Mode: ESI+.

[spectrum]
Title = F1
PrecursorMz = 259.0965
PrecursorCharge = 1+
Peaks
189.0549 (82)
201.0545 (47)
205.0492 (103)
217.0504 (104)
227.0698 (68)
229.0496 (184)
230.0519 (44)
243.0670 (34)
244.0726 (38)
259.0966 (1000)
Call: Composition C15H15O4+; not identified further. Elutes at 612 s.
Annotated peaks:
  259.0966 precursor
  244.0726 C14H12O4+•
  229.0496 C13H9O4+ (C2H6 lost)
  227.0698 C14H11O3+ (CH4O lost)
  217.0504 C12H9O4+ (C3H6 lost)
  205.0492 C11H9O4+ (C4H6 lost)
  201.0545 C12H9O3+ (C3H6O lost)
  189.0549 C11H9O3+ (C4H6O lost)

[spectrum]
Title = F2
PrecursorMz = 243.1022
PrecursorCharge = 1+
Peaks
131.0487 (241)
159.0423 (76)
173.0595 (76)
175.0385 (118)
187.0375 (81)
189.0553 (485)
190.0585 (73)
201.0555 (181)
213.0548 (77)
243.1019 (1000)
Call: Composition C15H15O3+; not identified further. Elutes at 616 s.
Annotated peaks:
  243.1019 precursor
  213.0548 C13H9O3+ (C2H6 lost)
  201.0555 C12H9O3+ (C3H6 lost)
  189.0553 C11H9O3+ (C4H6 lost)
  175.0385 C10H7O3+ (C5H8 lost)
  173.0595 C11H9O2+ (C4H6O lost)
  131.0487 C9H7O+ (C6H8O2 lost)

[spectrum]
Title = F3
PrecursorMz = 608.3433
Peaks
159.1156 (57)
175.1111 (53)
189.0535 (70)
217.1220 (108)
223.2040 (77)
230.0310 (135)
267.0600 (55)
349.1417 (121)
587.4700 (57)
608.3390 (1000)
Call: Not annotated. Elutes at 624 s.

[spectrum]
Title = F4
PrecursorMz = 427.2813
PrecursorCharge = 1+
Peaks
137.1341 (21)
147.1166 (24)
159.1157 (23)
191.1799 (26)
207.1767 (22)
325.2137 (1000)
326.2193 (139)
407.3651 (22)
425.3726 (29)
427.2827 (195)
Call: Likely formula C25H40O4 ([M+Na]+, ion C25H40NaO4+). Elutes at 626 s.
Annotated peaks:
  427.2827 precursor
  325.2137 C20H30NaO2+ (C5H10O2 lost)
Structure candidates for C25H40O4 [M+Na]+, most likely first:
  CCC(C)C(=O)OC1CC(C)CC2C(C)=CC(C)C(CCC3CCCC(=O)O3)C12, p=0.06
  CCC(C)C(=O)OC12CC3CC(C4(O)CCCC4)(C1)CC(C1(O)CCCC1)(C3)C2, p=0.04
  none of these, p=0.90

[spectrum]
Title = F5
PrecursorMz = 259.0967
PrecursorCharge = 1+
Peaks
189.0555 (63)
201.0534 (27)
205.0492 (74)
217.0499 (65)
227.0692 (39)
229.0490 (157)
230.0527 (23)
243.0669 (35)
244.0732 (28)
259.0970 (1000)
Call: Composition C15H15O4+; not identified further. Elutes at 642 s.
Annotated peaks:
  259.0970 precursor
  244.0732 C14H12O4+•
  229.0490 C13H9O4+ (C2H6 lost)
  227.0692 C14H11O3+ (CH4O lost)
  217.0499 C12H9O4+ (C3H6 lost)
  205.0492 C11H9O4+ (C4H6 lost)
  201.0534 C12H9O3+ (C3H6O lost)
  189.0555 C11H9O3+ (C4H6O lost)

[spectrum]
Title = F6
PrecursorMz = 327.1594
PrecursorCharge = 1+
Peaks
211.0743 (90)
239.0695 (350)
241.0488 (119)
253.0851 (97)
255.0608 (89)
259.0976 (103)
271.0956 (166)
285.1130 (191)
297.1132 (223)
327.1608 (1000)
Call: Likely formula C20H22O4 ([M+H]+, ion C20H23O4+). Elutes at 642 s.
Annotated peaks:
  327.1608 precursor
  297.1132 C18H17O4+ (C2H6 lost)
  285.1130 C17H17O4+ (C3H6 lost)
  271.0956 C16H15O4+ (C4H8 lost)
  259.0976 C15H15O4+ (C5H8 lost)
  253.0851 C16H13O3+ (C4H10O lost)
  241.0488 C14H9O4+ (C6H14 lost)
  239.0695 C15H11O3+ (C5H12O lost)
  211.0743 C14H11O2+ (C6H12O2 lost)
Structure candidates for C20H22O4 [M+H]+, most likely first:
  Dentatin, C=CC(C)(C)c1c2c(c(OC)c3ccc(=O)oc13)C=CC(C)(C)O2, p=0.29
  C=CC(C)(C)c1c(OC)c2c(c3ccc(=O)oc13)OC(C)(C)C=C2, p=0.17
  none of these, p=0.54

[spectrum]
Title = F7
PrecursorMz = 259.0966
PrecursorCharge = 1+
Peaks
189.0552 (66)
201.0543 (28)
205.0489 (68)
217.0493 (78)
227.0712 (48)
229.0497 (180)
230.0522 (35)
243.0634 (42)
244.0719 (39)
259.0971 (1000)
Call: Composition C15H15O4+; not identified further. Elutes at 643 s.
Annotated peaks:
  259.0971 precursor
  244.0719 C14H12O4+•
  229.0497 C13H9O4+ (C2H6 lost)
  227.0712 C14H11O3+ (CH4O lost)
  217.0493 C12H9O4+ (C3H6 lost)
  205.0489 C11H9O4+ (C4H6 lost)
  201.0543 C12H9O3+ (C3H6O lost)
  189.0552 C11H9O3+ (C4H6O lost)

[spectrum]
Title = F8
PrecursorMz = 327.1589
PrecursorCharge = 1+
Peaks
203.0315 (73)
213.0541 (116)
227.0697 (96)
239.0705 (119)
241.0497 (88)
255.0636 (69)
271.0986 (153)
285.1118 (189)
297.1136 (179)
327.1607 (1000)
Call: Likely formula C20H22O4 ([M+H]+, ion C20H23O4+). Elutes at 643 s.
Annotated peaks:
  327.1607 precursor
  285.1118 C17H17O4+ (C3H6 lost)
  255.0636 C15H11O4+ (C5H12 lost)
  241.0497 C14H9O4+ (C6H14 lost)
  239.0705 C15H11O3+ (C5H12O lost)
  227.0697 C14H11O3+ (C6H12O lost)
  213.0541 C13H9O3+ (C7H14O lost)
Structure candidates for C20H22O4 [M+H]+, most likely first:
  Dentatin, C=CC(C)(C)c1c2c(c(OC)c3ccc(=O)oc13)C=CC(C)(C)O2, p=0.29
  C=CC(C)(C)c1c(OC)c2c(c3ccc(=O)oc13)OC(C)(C)C=C2, p=0.17
  none of these, p=0.54

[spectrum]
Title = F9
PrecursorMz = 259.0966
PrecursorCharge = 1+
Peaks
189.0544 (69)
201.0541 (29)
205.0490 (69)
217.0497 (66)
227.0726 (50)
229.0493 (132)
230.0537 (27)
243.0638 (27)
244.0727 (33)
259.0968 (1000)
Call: Composition C15H15O4+; not identified further. Elutes at 644 s.
Annotated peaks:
  259.0968 precursor
  244.0727 C14H12O4+•
  243.0638 C14H11O4+ (CH4 lost)
  229.0493 C13H9O4+ (C2H6 lost)
  217.0497 C12H9O4+ (C3H6 lost)
  205.0490 C11H9O4+ (C4H6 lost)
  201.0541 C12H9O3+ (C3H6O lost)
  189.0544 C11H9O3+ (C4H6O lost)

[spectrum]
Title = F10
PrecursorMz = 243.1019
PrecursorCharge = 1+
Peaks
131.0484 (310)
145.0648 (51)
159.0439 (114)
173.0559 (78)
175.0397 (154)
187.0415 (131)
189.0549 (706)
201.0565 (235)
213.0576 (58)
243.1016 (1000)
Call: Composition C15H15O3+; not identified further. Elutes at 646 s.
Annotated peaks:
  243.1016 precursor
  189.0549 C11H9O3+ (C4H6 lost)
  175.0397 C10H7O3+ (C5H8 lost)
  159.0439 C10H7O2+ (C5H8O lost)
  145.0648 C10H9O+ (C5H6O2 lost)
  131.0484 C9H7O+ (C6H8O2 lost)

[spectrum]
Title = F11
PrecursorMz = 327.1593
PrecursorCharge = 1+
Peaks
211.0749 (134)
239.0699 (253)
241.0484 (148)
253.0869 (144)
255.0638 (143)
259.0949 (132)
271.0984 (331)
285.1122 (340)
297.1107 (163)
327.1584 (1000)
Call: Likely formula C20H22O4 ([M+H]+, ion C20H23O4+). Elutes at 646 s.
Annotated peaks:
  327.1584 precursor
  297.1107 C18H17O4+ (C2H6 lost)
  285.1122 C17H17O4+ (C3H6 lost)
  259.0949 C15H15O4+ (C5H8 lost)
  255.0638 C15H11O4+ (C5H12 lost)
  253.0869 C16H13O3+ (C4H10O lost)
  241.0484 C14H9O4+ (C6H14 lost)
  239.0699 C15H11O3+ (C5H12O lost)
  211.0749 C14H11O2+ (C6H12O2 lost)
Structure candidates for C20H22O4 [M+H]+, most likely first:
  Dentatin, C=CC(C)(C)c1c2c(c(OC)c3ccc(=O)oc13)C=CC(C)(C)O2, p=0.29
  C=CC(C)(C)c1c(OC)c2c(c3ccc(=O)oc13)OC(C)(C)C=C2, p=0.17
  none of these, p=0.54

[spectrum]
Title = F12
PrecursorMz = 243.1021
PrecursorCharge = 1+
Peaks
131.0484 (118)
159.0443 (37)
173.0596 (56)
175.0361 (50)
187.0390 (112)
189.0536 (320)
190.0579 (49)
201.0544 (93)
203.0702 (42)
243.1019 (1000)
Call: Composition C15H15O3+; not identified further. Class: Coumarins and derivatives. Elutes at 647 s.
Annotated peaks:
  243.1019 precursor
  203.0702 C12H11O3+ (C3H4 lost)
  201.0544 C12H9O3+ (C3H6 lost)
  189.0536 C11H9O3+ (C4H6 lost)
  187.0390 C11H7O3+ (C4H8 lost)
  173.0596 C11H9O2+ (C4H6O lost)
  159.0443 C10H7O2+ (C5H8O lost)
  131.0484 C9H7O+ (C6H8O2 lost)

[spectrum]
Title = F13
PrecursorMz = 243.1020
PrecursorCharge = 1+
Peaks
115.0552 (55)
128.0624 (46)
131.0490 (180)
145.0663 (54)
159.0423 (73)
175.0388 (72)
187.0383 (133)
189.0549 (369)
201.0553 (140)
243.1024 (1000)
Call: Composition C15H15O3+; not identified further. Elutes at 649 s.
Annotated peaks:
  243.1024 precursor
  201.0553 C12H9O3+ (C3H6 lost)
  189.0549 C11H9O3+ (C4H6 lost)
  187.0383 C11H7O3+ (C4H8 lost)
  175.0388 C10H7O3+ (C5H8 lost)
  131.0490 C9H7O+ (C6H8O2 lost)
  128.0624 C10H8+•

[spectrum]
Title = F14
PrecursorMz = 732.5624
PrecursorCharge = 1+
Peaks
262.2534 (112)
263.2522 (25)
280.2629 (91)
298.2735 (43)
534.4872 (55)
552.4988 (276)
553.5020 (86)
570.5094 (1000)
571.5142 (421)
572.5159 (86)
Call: Likely formula C40H77NO10 ([M+H]+, ion C40H78NO10+). Class: Sphingolipids. Elutes at 661 s.
Annotated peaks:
  570.5094 C34H68NO5+ (C6H10O5 lost)
  552.4988 C34H66NO4+ (C6H12O6 lost)
  534.4872 C34H64NO3+ (C6H14O7 lost)
  298.2735 C18H36NO2+
  280.2629 C18H34NO+
  262.2534 C18H32N+

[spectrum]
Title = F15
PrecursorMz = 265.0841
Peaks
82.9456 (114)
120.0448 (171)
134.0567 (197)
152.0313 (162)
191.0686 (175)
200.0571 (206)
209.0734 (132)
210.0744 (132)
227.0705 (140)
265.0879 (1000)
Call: Not annotated. Elutes at 668 s.

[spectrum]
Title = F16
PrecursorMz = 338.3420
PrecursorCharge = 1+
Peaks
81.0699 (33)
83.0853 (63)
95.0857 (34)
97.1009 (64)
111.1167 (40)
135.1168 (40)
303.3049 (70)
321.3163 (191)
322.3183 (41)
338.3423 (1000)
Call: Lipid FA 22:1 amide (C22H43NO, [M+H]+), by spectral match. Elutes at 675 s.
Annotated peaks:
  338.3423 precursor
  321.3163 C22H41O+ (NH3 lost)
  303.3049 C22H39+ (H2O + NH3 lost)
  135.1168 C10H15+
  111.1167 C8H15+
  97.1009 C7H13+
  95.0857 C7H11+
  83.0853 C6H11+
  81.0699 C6H9+

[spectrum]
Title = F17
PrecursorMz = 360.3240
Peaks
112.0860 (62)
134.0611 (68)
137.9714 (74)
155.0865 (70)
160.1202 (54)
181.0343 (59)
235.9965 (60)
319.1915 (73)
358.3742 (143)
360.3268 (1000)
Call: No confident match or formula. Elutes at 676 s.

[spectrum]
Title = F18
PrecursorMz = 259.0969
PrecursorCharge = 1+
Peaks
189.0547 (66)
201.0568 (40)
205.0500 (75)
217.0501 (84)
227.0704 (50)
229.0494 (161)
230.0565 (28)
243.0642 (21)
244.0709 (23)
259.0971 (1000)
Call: Composition C15H15O4+; not identified further. Elutes at 677 s.
Annotated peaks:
  259.0971 precursor
  243.0642 C14H11O4+ (CH4 lost)
  230.0565 C13H10O4+•
  229.0494 C13H9O4+ (C2H6 lost)
  227.0704 C14H11O3+ (CH4O lost)
  217.0501 C12H9O4+ (C3H6 lost)
  205.0500 C11H9O4+ (C4H6 lost)
  189.0547 C11H9O3+ (C4H6O lost)

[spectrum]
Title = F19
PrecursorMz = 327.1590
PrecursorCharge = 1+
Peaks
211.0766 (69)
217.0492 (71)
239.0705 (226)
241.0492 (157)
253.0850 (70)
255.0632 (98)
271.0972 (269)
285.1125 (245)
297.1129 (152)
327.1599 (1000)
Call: Likely formula C20H22O4 ([M+H]+, ion C20H23O4+). Elutes at 677 s.
Annotated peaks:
  327.1599 precursor
  297.1129 C18H17O4+ (C2H6 lost)
  285.1125 C17H17O4+ (C3H6 lost)
  271.0972 C16H15O4+ (C4H8 lost)
  253.0850 C16H13O3+ (C4H10O lost)
  241.0492 C14H9O4+ (C6H14 lost)
  239.0705 C15H11O3+ (C5H12O lost)
  217.0492 C12H9O4+ (C8H14 lost)
Structure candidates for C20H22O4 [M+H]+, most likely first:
  Dentatin, C=CC(C)(C)c1c2c(c(OC)c3ccc(=O)oc13)C=CC(C)(C)O2, p=0.29
  C=CC(C)(C)c1c(OC)c2c(c3ccc(=O)oc13)OC(C)(C)C=C2, p=0.17
  none of these, p=0.54

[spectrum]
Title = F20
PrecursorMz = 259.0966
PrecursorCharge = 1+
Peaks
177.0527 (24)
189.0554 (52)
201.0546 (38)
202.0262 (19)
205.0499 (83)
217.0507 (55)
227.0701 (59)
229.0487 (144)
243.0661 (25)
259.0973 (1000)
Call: Composition C15H15O4+; not identified further. Class: Coumarins and derivatives. Elutes at 678 s.
Annotated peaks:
  259.0973 precursor
  243.0661 C14H11O4+ (CH4 lost)
  229.0487 C13H9O4+ (C2H6 lost)
  227.0701 C14H11O3+ (CH4O lost)
  205.0499 C11H9O4+ (C4H6 lost)
  202.0262 C11H6O4+•
  201.0546 C12H9O3+ (C3H6O lost)
  189.0554 C11H9O3+ (C4H6O lost)

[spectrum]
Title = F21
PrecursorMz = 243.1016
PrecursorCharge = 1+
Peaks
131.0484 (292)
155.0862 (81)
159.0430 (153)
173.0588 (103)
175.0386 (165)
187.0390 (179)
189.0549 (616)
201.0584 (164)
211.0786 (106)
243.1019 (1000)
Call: Composition C15H15O3+; not identified further. Elutes at 679 s.
Annotated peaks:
  243.1019 precursor
  189.0549 C11H9O3+ (C4H6 lost)
  187.0390 C11H7O3+ (C4H8 lost)
  175.0386 C10H7O3+ (C5H8 lost)
  173.0588 C11H9O2+ (C4H6O lost)
  159.0430 C10H7O2+ (C5H8O lost)
  155.0862 C12H11+ (C3H4O3 lost)
  131.0484 C9H7O+ (C6H8O2 lost)

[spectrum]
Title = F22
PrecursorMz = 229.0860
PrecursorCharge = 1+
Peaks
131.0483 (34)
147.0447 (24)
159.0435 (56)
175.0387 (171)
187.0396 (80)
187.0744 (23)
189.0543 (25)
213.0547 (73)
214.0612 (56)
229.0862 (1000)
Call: Composition C14H13O3+; not identified further. Elutes at 688 s.
Annotated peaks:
  229.0862 precursor
  214.0612 C13H10O3+•
  213.0547 C13H9O3+ (CH4 lost)
  189.0543 C11H9O3+ (C3H4 lost)
  187.0744 C12H11O2+ (C2H2O lost)
  187.0396 C11H7O3+ (C3H6 lost)
  175.0387 C10H7O3+ (C4H6 lost)
  159.0435 C10H7O2+ (C4H6O lost)
  147.0447 C9H7O2+ (C5H6O lost)
  131.0483 C9H7O+ (C5H6O2 lost)

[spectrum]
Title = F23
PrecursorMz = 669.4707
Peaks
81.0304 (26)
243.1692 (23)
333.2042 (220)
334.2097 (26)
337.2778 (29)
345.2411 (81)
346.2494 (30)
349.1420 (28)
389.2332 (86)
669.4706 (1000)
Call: No confident match or formula. Elutes at 689 s.

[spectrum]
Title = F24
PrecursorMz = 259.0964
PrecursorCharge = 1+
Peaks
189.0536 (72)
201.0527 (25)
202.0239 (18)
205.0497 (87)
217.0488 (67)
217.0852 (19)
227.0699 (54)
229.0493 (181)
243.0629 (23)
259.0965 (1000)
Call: Likely formula C15H14O4 ([M+H]+, ion C15H15O4+). Elutes at 710 s.
Annotated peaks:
  259.0965 precursor
  229.0493 C13H9O4+ (C2H6 lost)
  227.0699 C14H11O3+ (CH4O lost)
  217.0852 C13H13O3+ (C2H2O lost)
  217.0488 C12H9O4+ (C3H6 lost)
  205.0497 C11H9O4+ (C4H6 lost)
  189.0536 C11H9O3+ (C4H6O lost)
Structure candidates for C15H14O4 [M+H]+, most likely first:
  Xanthoxyletin, COc1c2c(cc3oc(=O)ccc13)OC(C)(C)C=C2, p=0.24
  5-Methoxyseselin, COc1cc2c(c3oc(=O)ccc13)C=CC(C)(C)O2, p=0.07
  none of these, p=0.69

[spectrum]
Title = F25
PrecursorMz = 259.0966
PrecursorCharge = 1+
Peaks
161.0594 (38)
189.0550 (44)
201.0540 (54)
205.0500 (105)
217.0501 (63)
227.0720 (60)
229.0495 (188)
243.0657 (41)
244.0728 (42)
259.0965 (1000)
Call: Likely formula C15H14O4 ([M+H]+, ion C15H15O4+). Elutes at 711 s.
Annotated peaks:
  259.0965 precursor
  244.0728 C14H12O4+•
  243.0657 C14H11O4+ (CH4 lost)
  229.0495 C13H9O4+ (C2H6 lost)
  217.0501 C12H9O4+ (C3H6 lost)
  205.0500 C11H9O4+ (C4H6 lost)
  201.0540 C12H9O3+ (C3H6O lost)
  189.0550 C11H9O3+ (C4H6O lost)
  161.0594 C10H9O2+ (C5H6O2 lost)
Structure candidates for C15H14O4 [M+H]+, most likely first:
  Xanthoxyletin, COc1c2c(cc3oc(=O)ccc13)OC(C)(C)C=C2, p=0.24
  5-Methoxyseselin, COc1cc2c(c3oc(=O)ccc13)C=CC(C)(C)O2, p=0.07
  none of these, p=0.69

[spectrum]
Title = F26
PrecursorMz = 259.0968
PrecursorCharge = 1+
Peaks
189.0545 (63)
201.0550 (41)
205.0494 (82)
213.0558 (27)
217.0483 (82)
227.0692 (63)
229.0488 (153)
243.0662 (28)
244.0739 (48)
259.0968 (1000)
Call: Likely formula C15H14O4 ([M+H]+, ion C15H15O4+). Elutes at 713 s.
Annotated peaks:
  259.0968 precursor
  244.0739 C14H12O4+•
  243.0662 C14H11O4+ (CH4 lost)
  229.0488 C13H9O4+ (C2H6 lost)
  227.0692 C14H11O3+ (CH4O lost)
  217.0483 C12H9O4+ (C3H6 lost)
  205.0494 C11H9O4+ (C4H6 lost)
  201.0550 C12H9O3+ (C3H6O lost)
  189.0545 C11H9O3+ (C4H6O lost)
Structure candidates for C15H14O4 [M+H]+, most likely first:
  Xanthoxyletin, COc1c2c(cc3oc(=O)ccc13)OC(C)(C)C=C2, p=0.24
  5-Methoxyseselin, COc1cc2c(c3oc(=O)ccc13)C=CC(C)(C)O2, p=0.07
  none of these, p=0.69

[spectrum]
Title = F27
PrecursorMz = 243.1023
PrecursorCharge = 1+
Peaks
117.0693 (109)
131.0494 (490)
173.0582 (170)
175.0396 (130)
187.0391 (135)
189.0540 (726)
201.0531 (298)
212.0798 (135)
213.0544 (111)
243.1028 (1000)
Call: Composition C15H15O3+; not identified further. Class: Coumarins and derivatives. Elutes at 715 s.
Annotated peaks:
  243.1028 precursor
  213.0544 C13H9O3+ (C2H6 lost)
  189.0540 C11H9O3+ (C4H6 lost)
  187.0391 C11H7O3+ (C4H8 lost)
  175.0396 C10H7O3+ (C5H8 lost)
  131.0494 C9H7O+ (C6H8O2 lost)
  117.0693 C9H9+ (C6H6O3 lost)

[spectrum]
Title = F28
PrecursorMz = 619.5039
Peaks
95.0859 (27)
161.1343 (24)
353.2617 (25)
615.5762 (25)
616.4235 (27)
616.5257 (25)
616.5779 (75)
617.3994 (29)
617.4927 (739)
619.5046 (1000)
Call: Unassigned. Elutes at 731 s.

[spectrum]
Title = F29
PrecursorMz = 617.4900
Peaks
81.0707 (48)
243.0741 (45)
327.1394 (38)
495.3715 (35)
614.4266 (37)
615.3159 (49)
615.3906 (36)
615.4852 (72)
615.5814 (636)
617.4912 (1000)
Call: Unknown. Elutes at 735 s.

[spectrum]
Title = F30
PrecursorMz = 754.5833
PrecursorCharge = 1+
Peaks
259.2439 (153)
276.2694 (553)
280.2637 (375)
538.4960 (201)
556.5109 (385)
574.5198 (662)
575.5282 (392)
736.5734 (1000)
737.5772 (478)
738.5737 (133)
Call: Likely formula C43H79NO9 ([M+H]+, ion C43H80NO9+). Elutes at 737 s.
Annotated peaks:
  736.5734 C43H78NO8+ (H2O lost)
  575.5282 C37H69NO3+•
  574.5198 C37H68NO3+ (C6H12O6 lost)
  556.5109 C37H66NO2+ (C6H14O7 lost)
  280.2637 C18H34NO+
  276.2694 C19H34N+

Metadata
Organism: Citrus sinensis
Mass spectrometer: maXis 4G
Preparation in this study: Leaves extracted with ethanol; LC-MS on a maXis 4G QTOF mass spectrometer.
Sample metadata: extract: ethanol; material: leaf; method: maXis 4G LC-MS
Project: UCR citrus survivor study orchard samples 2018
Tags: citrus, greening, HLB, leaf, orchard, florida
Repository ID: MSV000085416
